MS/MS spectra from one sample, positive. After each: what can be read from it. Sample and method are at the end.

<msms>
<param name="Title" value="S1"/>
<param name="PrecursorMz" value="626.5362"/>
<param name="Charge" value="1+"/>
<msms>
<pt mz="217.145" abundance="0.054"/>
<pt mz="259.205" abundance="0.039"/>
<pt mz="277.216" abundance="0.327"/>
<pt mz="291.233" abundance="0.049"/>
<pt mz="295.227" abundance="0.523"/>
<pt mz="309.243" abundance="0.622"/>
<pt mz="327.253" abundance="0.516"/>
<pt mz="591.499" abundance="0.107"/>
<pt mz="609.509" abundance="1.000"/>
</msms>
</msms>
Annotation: Best formula C37H68O6 as [M+NH4]+; not identified further. RT 6.3 min.

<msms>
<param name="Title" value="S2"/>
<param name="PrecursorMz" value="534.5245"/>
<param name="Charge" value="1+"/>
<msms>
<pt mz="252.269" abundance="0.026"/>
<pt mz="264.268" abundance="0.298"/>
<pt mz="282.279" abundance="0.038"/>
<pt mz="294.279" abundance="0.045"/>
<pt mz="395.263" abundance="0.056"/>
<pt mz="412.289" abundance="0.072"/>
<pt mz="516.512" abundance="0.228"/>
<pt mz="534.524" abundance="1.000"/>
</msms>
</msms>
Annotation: Head-group and chain ions give ceramide: Cer 18:1;O2/17:0, C35H69NO3, [M+H-H2O]+. Double-bond positions are not determined. RT 8.5 min.

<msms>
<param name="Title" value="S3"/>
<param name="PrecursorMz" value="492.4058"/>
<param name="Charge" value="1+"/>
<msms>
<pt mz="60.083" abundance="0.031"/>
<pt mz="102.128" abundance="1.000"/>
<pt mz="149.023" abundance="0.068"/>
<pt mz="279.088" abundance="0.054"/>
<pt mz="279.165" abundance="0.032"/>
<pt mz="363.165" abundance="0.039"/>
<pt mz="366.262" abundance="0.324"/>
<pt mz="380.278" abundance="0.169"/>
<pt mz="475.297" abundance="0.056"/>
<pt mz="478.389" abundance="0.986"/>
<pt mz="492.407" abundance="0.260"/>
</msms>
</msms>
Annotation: Ion formula C30H54NO4+; adduct and structure open. RT 7.7 min.

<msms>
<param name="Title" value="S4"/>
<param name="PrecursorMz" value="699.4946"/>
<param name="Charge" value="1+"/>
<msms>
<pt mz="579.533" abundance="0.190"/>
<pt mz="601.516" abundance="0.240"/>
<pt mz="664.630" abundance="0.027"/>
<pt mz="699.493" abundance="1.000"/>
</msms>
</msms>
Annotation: C37H73NaO8P+; most likely C37H73O8P as [M+Na]+. No structure assigned. Likely class: Glycerophospholipids. RT 9.6 min.

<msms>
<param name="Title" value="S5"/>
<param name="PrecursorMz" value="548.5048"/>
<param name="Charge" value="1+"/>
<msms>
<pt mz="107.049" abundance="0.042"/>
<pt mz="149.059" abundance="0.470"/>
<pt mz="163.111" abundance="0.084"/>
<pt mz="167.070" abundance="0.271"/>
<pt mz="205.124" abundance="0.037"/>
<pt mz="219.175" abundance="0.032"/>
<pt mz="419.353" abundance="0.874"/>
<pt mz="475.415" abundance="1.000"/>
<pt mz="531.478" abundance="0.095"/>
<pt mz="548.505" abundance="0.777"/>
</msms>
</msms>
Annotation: Ion formula C35H66NO3+; adduct and structure open. Likely class: Fatty Acyls. RT 8.2 min.

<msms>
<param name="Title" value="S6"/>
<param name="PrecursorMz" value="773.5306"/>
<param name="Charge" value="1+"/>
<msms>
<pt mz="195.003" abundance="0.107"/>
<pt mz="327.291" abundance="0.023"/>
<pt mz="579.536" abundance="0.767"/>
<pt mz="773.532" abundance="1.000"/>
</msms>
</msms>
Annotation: C40H79NaO10P+; most likely C40H79O10P as [M+Na]+. No structure assigned. Likely class: Glycerophospholipids. RT 6.3 min.

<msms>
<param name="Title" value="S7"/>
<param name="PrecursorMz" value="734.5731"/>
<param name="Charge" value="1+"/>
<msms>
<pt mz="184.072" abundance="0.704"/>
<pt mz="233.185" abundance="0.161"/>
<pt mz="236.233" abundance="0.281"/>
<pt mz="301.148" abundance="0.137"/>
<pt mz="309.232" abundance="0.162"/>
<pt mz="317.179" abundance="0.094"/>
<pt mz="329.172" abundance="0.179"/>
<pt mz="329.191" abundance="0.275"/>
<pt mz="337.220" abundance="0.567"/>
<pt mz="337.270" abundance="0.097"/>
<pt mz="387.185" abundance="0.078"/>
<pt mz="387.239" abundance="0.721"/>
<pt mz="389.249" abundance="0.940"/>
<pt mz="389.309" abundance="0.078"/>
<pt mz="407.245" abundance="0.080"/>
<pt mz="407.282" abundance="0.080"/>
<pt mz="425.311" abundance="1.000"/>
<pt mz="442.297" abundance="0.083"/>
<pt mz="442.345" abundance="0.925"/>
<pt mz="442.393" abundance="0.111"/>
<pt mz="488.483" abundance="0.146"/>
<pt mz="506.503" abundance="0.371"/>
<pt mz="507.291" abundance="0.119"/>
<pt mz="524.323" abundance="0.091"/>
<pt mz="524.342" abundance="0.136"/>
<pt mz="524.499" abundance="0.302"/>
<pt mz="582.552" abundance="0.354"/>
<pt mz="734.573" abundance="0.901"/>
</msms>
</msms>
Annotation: Level 3: PC 32:0 | C40H80NO8P | [M+H]+. RT 6.6 min.

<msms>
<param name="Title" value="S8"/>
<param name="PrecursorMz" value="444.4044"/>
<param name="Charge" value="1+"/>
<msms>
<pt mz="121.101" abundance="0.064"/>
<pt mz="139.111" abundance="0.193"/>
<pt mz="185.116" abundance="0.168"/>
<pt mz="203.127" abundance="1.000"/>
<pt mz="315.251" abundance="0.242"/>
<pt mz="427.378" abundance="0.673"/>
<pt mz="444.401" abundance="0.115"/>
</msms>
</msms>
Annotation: Ion formula C26H54NO4+; adduct and structure open. Likely class: Fatty Acyls. RT 5.5 min.

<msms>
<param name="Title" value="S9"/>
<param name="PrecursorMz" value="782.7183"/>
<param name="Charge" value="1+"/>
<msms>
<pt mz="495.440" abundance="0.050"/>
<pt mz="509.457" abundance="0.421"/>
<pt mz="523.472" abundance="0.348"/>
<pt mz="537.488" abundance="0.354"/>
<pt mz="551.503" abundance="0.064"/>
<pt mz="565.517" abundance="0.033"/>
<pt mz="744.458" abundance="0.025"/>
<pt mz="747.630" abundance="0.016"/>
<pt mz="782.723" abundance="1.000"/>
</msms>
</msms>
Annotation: Ion formula C48H96NO6+; adduct and structure open. Likely class: Glycerolipids. RT 10.1 min.

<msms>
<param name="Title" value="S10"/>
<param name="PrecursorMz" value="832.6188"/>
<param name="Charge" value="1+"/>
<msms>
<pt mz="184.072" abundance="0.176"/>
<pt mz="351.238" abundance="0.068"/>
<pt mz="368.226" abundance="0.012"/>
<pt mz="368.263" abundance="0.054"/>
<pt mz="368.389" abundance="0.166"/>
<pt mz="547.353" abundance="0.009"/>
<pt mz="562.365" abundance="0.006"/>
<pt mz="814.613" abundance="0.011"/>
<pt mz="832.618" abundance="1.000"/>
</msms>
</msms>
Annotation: The ion is best explained as C49H87NO7P+. RT 5.9 min.

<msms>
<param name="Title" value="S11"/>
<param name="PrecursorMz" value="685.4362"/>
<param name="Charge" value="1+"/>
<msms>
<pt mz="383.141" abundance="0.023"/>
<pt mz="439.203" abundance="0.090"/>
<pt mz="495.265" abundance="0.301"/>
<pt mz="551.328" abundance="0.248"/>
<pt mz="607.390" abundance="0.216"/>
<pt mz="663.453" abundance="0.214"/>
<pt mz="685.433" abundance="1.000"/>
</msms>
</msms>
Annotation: Formula C42H63O4P, ion [M+Na]+. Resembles Tris(2,4-di-tert-butylphenyl)phosphate (CC(C)(C)c1ccc(OP(=O)(Oc2ccc(C(C)(C)C)cc2C(C)(C)C)Oc2ccc(C(C)(C)C)cc2C(C)(C)C)c(C(C)(C)C)c1) but not peak for peak; possibly an isomer. Class: Organic phosphoric acids and derivatives. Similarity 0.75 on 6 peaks. RT 7.6 min.

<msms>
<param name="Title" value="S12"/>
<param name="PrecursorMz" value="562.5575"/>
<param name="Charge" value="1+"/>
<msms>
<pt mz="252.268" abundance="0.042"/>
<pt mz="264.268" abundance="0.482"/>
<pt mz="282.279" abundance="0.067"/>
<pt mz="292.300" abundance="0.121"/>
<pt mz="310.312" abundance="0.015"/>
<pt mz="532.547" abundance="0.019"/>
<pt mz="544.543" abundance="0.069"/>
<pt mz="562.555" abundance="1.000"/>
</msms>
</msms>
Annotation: Ion formula C37H72NO2+; adduct and structure open. Likely class: Sphingolipids. RT 7.7 min.

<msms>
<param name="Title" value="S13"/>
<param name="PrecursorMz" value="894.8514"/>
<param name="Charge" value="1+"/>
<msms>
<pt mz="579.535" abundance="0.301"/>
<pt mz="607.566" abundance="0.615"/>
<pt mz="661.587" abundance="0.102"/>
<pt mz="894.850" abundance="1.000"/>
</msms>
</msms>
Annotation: C56H112NO6+; most likely C56H108O6 as [M+NH4]+. No structure assigned. Likely class: Glycerolipids. RT 11.1 min.

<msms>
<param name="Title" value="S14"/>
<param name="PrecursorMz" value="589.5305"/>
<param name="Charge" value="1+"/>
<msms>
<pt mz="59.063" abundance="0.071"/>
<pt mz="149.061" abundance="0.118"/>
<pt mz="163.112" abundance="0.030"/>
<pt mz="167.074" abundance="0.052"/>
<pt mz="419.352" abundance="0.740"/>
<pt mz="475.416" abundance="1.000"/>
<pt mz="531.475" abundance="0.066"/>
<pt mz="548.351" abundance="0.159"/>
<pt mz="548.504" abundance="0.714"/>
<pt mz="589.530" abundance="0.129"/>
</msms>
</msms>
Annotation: Ion formula C37H69N2O3+; adduct and structure open. This ion alone may not settle the call. RT 8.2 min.

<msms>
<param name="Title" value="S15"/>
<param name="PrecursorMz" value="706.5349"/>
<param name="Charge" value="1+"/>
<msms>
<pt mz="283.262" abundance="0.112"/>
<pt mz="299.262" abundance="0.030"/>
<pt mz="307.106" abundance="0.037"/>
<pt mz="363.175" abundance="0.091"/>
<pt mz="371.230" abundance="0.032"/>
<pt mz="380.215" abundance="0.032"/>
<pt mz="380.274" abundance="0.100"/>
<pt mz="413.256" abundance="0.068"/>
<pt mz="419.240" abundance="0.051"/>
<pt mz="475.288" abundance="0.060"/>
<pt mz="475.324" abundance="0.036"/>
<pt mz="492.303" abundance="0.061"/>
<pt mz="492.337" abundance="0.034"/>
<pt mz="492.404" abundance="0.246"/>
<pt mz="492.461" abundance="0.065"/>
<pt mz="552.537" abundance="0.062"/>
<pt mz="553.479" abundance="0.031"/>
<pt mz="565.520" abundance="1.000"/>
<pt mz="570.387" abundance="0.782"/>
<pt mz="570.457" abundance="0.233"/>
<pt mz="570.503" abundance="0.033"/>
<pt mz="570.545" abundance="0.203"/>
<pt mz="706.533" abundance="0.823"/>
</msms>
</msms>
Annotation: Fragments are those of a phosphatidylethanolamine. Mass fits PE 33:0, C38H76NO8P, as [M+H]+. Sum composition; the individual chains are not resolved. RT 7.0 min.

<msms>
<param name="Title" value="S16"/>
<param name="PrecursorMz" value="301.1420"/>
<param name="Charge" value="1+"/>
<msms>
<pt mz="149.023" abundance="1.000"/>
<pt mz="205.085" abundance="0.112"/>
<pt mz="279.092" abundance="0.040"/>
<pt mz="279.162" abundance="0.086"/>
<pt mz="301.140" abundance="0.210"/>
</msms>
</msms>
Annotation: C16H22NaO4+; most likely C16H22O4 as [M+Na]+. No structure assigned. Likely class: Benzene and substituted derivatives. RT 12.7 min.
Structure candidates for C16H22O4 [M+Na]+, most likely first: Dibutyl terephthalate, CCCCOC(=O)c1ccc(C(=O)OCCCC)cc1: 0.25; Dibutyl phthalate, CCCCOC(=O)c1ccccc1C(=O)OCCCC: 0.25; dibutyl benzene-1,3-dicarboxylate, CCCCOC(=O)c1cccc(C(=O)OCCCC)c1: 0.06; bis(2-methylpropyl) benzene-1,4-dicarboxylate, CC(C)COC(=O)c1ccc(C(=O)OCC(C)C)cc1: 0.03; other: 0.41

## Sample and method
Sample origin: Mus musculus
Method: QTOF positive mode
Material: lipid standards
Run type: standard
Study: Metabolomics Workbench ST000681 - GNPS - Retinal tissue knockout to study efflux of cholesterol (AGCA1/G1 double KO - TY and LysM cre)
Tags: Metabolomics Workbench, ST000681, MS analysis
Accession: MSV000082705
